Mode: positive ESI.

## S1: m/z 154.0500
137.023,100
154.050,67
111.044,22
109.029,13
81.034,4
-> Composition C7H8NO3+; not identified further. Likely class: Benzene and substituted derivatives. Observed at 1.5 min.
Peaks:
m/z 109.029 C6H5O2+ loss of CH3NO
m/z 111.044 C6H7O2+ loss of HNCO
m/z 137.023 C7H5O3+ loss of NH3
m/z 154.050 precursor

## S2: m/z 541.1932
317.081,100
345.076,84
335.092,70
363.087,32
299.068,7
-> Not annotated. Observed at 1.6 min.

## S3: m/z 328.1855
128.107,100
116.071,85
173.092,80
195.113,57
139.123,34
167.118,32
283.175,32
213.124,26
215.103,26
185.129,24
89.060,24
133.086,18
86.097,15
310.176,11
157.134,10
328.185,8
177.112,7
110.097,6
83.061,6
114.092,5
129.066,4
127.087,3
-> Likely formula C15H25N3O5 ([M+H]+, ion C15H26N3O5+). Observed at 1.6 min.
Peaks:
m/z 83.061 C4H7N2+
m/z 86.097 C5H12N+
m/z 89.060 C4H9O2+
m/z 110.097 C7H12N+
m/z 114.092 C6H12NO+
m/z 116.071 C5H10NO2+
m/z 128.107 C7H14NO+
m/z 133.086 C6H13O3+
m/z 139.123 C8H15N2+
m/z 157.134 C8H17N2O+
m/z 167.118 C9H15N2O+
m/z 173.092 C7H13N2O3+
m/z 177.112 C8H17O4+
m/z 185.129 C9H17N2O2+
m/z 195.113 C10H15N2O2+
m/z 213.124 C10H17N2O3+
m/z 215.103 C9H15N2O4+
m/z 310.176 C15H24N3O4+ loss of H2O
m/z 328.185 precursor

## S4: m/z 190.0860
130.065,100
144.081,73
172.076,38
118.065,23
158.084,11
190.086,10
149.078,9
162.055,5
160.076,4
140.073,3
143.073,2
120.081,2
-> Likely formula C11H11NO2 ([M+H]+, ion C11H12NO2+). Likely class: Indoles and derivatives. Observed at 1.6 min.
Candidates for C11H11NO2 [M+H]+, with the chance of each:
0.25 2-hydroxy-3-(1H-indol-3-yl)propanal, O=CC(O)Cc1c[nH]c2ccccc12
0.05 2-hydroxy-3-(1H-indol-2-yl)propanal, O=CC(O)Cc1cc2ccccc2[nH]1
0.70 none of these
Peaks:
m/z 118.065 C8H8N+ loss of C3H4O2
m/z 130.065 C9H8N+ loss of C2H4O2
m/z 144.081 C10H10N+ loss of CH2O2
m/z 160.076 C10H10NO+ loss of CH2O
m/z 162.055 C9H8NO2+ loss of C2H4
m/z 172.076 C11H10NO+ loss of H2O
m/z 190.086 precursor

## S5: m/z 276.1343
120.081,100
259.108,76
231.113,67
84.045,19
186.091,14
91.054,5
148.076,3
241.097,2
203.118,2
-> Composition C14H18N3O3+; not identified further. Likely class: Carboxylic acids and derivatives. Observed at 1.6 min.
Candidates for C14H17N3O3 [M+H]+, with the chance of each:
0.30 Cyclo(S-Phe-S-Gln), NC(=O)CCC1NC(=O)C(Cc2ccccc2)NC1=O
0.70 none of these
Peaks:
m/z 84.045 C4H6NO+
m/z 91.054 C7H7+
m/z 120.081 C8H10N+
m/z 186.091 C12H12NO+ loss of C2H6N2O2
m/z 231.113 C13H15N2O2+ loss of CH3NO
m/z 259.108 C14H15N2O3+ loss of NH3

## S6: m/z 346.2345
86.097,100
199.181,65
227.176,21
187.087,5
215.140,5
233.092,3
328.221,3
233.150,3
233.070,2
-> Likely formula C16H31N3O5 ([M+H]+, ion C16H32N3O5+). Likely class: Polypeptides. Observed at 1.6 min.
Peaks:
m/z 86.097 C5H12N+
m/z 187.087 C11H11N2O+
m/z 199.181 C11H23N2O+
m/z 215.140 C10H19N2O3+
m/z 227.176 C12H23N2O2+

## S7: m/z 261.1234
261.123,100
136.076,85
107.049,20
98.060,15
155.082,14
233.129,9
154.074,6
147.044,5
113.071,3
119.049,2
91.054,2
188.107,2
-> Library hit: cyclo(tyrosyl-prolyl); C14H16N2O3; [M+H]+; c1cc(O)ccc1CC1N=C(O)C2CCCN2C1=O. No standard was run, so an isomer is possible. Class: Carboxylic acids and derivatives. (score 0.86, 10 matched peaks). Observed at 1.6 min.
Peaks:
m/z 98.060 C5H8NO+
m/z 107.049 C7H7O+ hydroxybenzyl
m/z 113.071 C5H9N2O+
m/z 119.049 C8H7O+
m/z 136.076 C8H10NO+ tyrosine immonium
m/z 147.044 C9H7O2+
m/z 155.082 C7H11N2O2+
m/z 188.107 C12H14NO+ loss of C2H3NO2
m/z 233.129 C13H17N2O2+ loss of CO
m/z 261.123 precursor

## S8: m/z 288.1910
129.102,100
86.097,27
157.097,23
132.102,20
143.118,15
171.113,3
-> Likely formula C13H25N3O4 ([M+H]+, ion C13H26N3O4+). Likely class: Carboxylic acids and derivatives. Observed at 1.7 min.
Candidates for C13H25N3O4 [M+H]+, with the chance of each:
0.32 Gly-Val-Leu, CC(C)CC(NC(=O)C(NC(=O)CN)C(C)C)C(=O)O
0.07 Gly-Val-Ile, CCC(C)C(NC(=O)C(NC(=O)CN)C(C)C)C(=O)O
0.61 none of these
Peaks:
m/z 86.097 C5H12N+
m/z 129.102 C6H13N2O+
m/z 132.102 C6H14NO2+
m/z 143.118 C7H15N2O+
m/z 157.097 C7H13N2O2+

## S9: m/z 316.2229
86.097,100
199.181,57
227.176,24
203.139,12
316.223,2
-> Likely formula C15H29N3O4 ([M+H]+, ion C15H30N3O4+). Likely class: Polypeptides. Observed at 1.8 min.
Candidates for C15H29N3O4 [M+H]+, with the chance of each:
0.09 Ile-Ile-Ala, CCC(C)C(N)C(=O)NC(C(=O)NC(C)C(=O)O)C(C)CC
0.06 Leu-Leu-Ala, CC(C)CC(N)C(=O)NC(CC(C)C)C(=O)NC(C)C(=O)O
0.06 Ile-Leu-Ala, CCC(C)C(N)C(=O)NC(CC(C)C)C(=O)NC(C)C(=O)O
0.05 Leu-Ile-Ala, CCC(C)C(NC(=O)C(N)CC(C)C)C(=O)NC(C)C(=O)O
0.74 none of these
Peaks:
m/z 86.097 C5H12N+
m/z 199.181 C11H23N2O+
m/z 203.139 C9H19N2O3+
m/z 227.176 C12H23N2O2+ loss of C3H7NO2
m/z 316.223 precursor

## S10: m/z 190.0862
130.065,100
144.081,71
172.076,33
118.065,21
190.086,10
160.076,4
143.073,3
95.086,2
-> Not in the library, but it fragments like Indolelactic acid (O=C(O)C(O)Cc1c[nH]c2ccccc12) offset by -15.9949 = -O. Likely C11H11NO2, observed as [M+H]+. The scaffold is a hypothesis. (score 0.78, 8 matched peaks). Observed at 1.8 min.
Peaks:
m/z 118.065 C8H8N+ loss of C3H4O2
m/z 130.065 C9H8N+ loss of C2H4O2
m/z 144.081 C10H10N+ loss of CH2O2
m/z 160.076 C10H10NO+ loss of CH2O
m/z 172.076 C11H10NO+ loss of H2O
m/z 190.086 precursor

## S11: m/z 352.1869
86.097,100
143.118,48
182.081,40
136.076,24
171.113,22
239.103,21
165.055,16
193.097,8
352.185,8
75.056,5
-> Likely formula C17H25N3O5 ([M+H]+, ion C17H26N3O5+). Likely class: Polypeptides. Observed at 1.8 min.
Candidates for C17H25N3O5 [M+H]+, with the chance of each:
0.51 Leu-Gly-Tyr, CC(C)CC(N)C(=O)NCC(=O)NC(Cc1ccc(O)cc1)C(=O)O
0.07 Ile-Gly-Tyr, CCC(C)C(N)C(=O)NCC(=O)NC(Cc1ccc(O)cc1)C(=O)O
0.04 Gly-Leu-Tyr, CC(C)CC(NC(=O)CN)C(=O)NC(Cc1ccc(O)cc1)C(=O)O
0.38 none of these
Peaks:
m/z 75.056 C2H7N2O+
m/z 86.097 C5H12N+
m/z 136.076 C8H10NO+
m/z 143.118 C7H15N2O+
m/z 165.055 C9H9O3+
m/z 171.113 C8H15N2O2+
m/z 182.081 C9H12NO3+
m/z 193.097 C10H13N2O2+
m/z 239.103 C11H15N2O4+
m/z 352.185 precursor

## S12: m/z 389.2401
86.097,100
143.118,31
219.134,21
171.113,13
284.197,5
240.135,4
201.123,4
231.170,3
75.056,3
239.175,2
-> Likely formula C17H32N4O6 ([M+H]+, ion C17H33N4O6+). Likely class: Polypeptides. Observed at 1.9 min.
Peaks:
m/z 86.097 C5H12N+
m/z 143.118 C7H15N2O+
m/z 171.113 C8H15N2O2+
m/z 219.134 C9H19N2O4+
m/z 240.135 C11H18N3O3+
m/z 284.197 C14H26N3O3+

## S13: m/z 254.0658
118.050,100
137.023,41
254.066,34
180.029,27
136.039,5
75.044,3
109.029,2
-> Best ion formula, uncertain: C11H12NO6+. Observed at 1.9 min.
Peaks:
m/z 118.050 C4H8NO3+
m/z 136.039 C7H6NO2+
m/z 137.023 C7H5O3+
m/z 180.029 C8H6NO4+ loss of C3H6O2
m/z 254.066 precursor

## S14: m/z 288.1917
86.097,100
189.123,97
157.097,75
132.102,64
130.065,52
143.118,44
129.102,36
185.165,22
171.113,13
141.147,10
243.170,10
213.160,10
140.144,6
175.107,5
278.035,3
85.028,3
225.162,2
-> Likely formula C13H25N3O4 ([M+H]+, ion C13H26N3O4+). Likely class: Polypeptides. Observed at 1.9 min.
Candidates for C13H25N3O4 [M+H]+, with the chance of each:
0.15 Val-Gly-Ile, CCC(C)C(NC(=O)CNC(=O)C(N)C(C)C)C(=O)O
0.04 Val-Gly-Leu, CC(C)CC(NC(=O)CNC(=O)C(N)C(C)C)C(=O)O
0.81 none of these
Peaks:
m/z 86.097 C5H12N+
m/z 129.102 C6H13N2O+
m/z 130.065 C9H8N+
m/z 132.102 C6H14NO2+
m/z 140.144 C9H18N+
m/z 143.118 C7H15N2O+
m/z 157.097 C7H13N2O2+
m/z 171.113 C8H15N2O2+
m/z 175.107 C7H15N2O3+
m/z 185.165 C10H21N2O+
m/z 189.123 C8H17N2O3+ loss of C5H9NO
m/z 213.160 C11H21N2O2+ loss of C2H5NO2
m/z 243.170 C12H23N2O3+ loss of CH3NO

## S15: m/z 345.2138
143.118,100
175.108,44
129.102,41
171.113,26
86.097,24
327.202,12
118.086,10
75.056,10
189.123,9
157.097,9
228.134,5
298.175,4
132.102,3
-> Likely formula C15H28N4O5 ([M+H]+, ion C15H29N4O5+). Likely class: Polypeptides. Observed at 2.0 min.
Candidates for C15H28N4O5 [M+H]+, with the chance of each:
0.06 CCC(C)C(NC(=O)CN)C(=O)NCC(=O)NC(C(=O)O)C(C)C (in silico)
0.06 CC(C)CC(NC(=O)CN)C(=O)NCC(=O)NC(C(=O)O)C(C)C (in silico)
0.88 none of these
Peaks:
m/z 75.056 C2H7N2O+
m/z 86.097 C5H12N+
m/z 118.086 C5H12NO2+
m/z 129.102 C6H13N2O+
m/z 143.118 C7H15N2O+
m/z 157.097 C7H13N2O2+
m/z 171.113 C8H15N2O2+
m/z 175.108 C7H15N2O3+
m/z 189.123 C8H17N2O3+
m/z 228.134 C10H18N3O3+
m/z 298.175 C14H24N3O4+ loss of CH5NO
m/z 327.202 C15H27N4O4+ loss of H2O

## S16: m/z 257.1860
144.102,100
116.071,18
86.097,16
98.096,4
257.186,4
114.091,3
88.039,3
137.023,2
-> Likely formula C13H24N2O3 ([M+H]+, ion C13H25N2O3+). Likely class: Carboxylic acids and derivatives. Observed at 2.0 min.
Peaks:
m/z 86.097 C5H12N+
m/z 98.096 C6H12N+
m/z 116.071 C5H10NO2+
m/z 144.102 C7H14NO2+
m/z 257.186 precursor

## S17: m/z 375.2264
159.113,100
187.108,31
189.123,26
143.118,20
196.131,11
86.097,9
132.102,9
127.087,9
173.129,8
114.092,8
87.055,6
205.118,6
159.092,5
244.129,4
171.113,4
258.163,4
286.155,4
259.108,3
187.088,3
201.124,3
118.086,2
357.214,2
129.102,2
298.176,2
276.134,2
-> Likely formula C16H30N4O6 ([M+H]+, ion C16H31N4O6+). Observed at 2.0 min.
Peaks:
m/z 86.097 C5H12N+
m/z 87.055 C3H7N2O+
m/z 114.092 C6H12NO+
m/z 127.087 C6H11N2O+
m/z 132.102 C6H14NO2+
m/z 143.118 C7H15N2O+
m/z 159.092 C10H11N2+
m/z 159.113 C7H15N2O2+
m/z 171.113 C8H15N2O2+
m/z 173.129 C8H17N2O2+
m/z 187.108 C8H15N2O3+
m/z 189.123 C8H17N2O3+
m/z 205.118 C8H17N2O4+
m/z 244.129 C10H18N3O4+

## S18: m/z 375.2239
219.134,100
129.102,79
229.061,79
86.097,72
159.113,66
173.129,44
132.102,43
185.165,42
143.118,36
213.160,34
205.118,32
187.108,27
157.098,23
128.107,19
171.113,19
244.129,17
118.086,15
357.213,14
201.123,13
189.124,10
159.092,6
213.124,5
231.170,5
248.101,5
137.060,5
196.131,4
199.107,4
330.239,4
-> Likely formula C16H30N4O6 ([M+H]+, ion C16H31N4O6+). Observed at 2.0 min.
Peaks:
m/z 86.097 C5H12N+
m/z 118.086 C5H12NO2+
m/z 128.107 C7H14NO+
m/z 129.102 C6H13N2O+
m/z 132.102 C6H14NO2+
m/z 137.060 C8H9O2+
m/z 143.118 C7H15N2O+
m/z 157.098 C7H13N2O2+
m/z 159.092 C10H11N2+
m/z 159.113 C7H15N2O2+
m/z 171.113 C8H15N2O2+
m/z 173.129 C8H17N2O2+
m/z 185.165 C10H21N2O+
m/z 187.108 C8H15N2O3+
m/z 189.124 C8H17N2O3+
m/z 199.107 C9H15N2O3+
m/z 201.123 C9H17N2O3+
m/z 205.118 C8H17N2O4+
m/z 213.124 C10H17N2O3+
m/z 213.160 C11H21N2O2+
m/z 219.134 C9H19N2O4+
m/z 231.170 C11H23N2O3+
m/z 244.129 C10H18N3O4+
m/z 357.213 C16H29N4O5+ loss of H2O

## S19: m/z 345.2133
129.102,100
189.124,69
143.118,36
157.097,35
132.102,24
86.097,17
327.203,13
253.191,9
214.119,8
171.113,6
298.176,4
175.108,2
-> Likely formula C15H28N4O5 ([M+H]+, ion C15H29N4O5+). Likely class: Polypeptides. Observed at 2.0 min.
Peaks:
m/z 86.097 C5H12N+
m/z 129.102 C6H13N2O+
m/z 132.102 C6H14NO2+
m/z 143.118 C7H15N2O+
m/z 157.097 C7H13N2O2+
m/z 171.113 C8H15N2O2+
m/z 189.124 C8H17N2O3+
m/z 214.119 C9H16N3O3+
m/z 253.191 C14H25N2O2+ loss of CH4N2O3
m/z 298.176 C14H24N3O4+ loss of CH5NO
m/z 327.203 C15H27N4O4+ loss of H2O

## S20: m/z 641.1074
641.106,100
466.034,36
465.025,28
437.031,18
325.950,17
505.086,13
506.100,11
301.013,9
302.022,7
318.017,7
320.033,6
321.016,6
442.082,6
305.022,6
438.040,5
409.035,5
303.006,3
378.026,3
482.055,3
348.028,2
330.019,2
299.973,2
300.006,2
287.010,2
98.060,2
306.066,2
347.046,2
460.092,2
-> No annotation. Observed at 2.1 min.

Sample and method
Organism or sample type: Amycolatopsis
Mass spectrometer: Q-Exactive
Preparation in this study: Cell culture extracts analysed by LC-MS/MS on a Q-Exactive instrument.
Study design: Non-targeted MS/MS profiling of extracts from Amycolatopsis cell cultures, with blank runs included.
Run details: method: Q-Exactive LC-MS/MS; material: cell culture extract
Study: Amycolatopsis Extracts
Tags: Amycolatopsis, LC-MS/MS, extracts
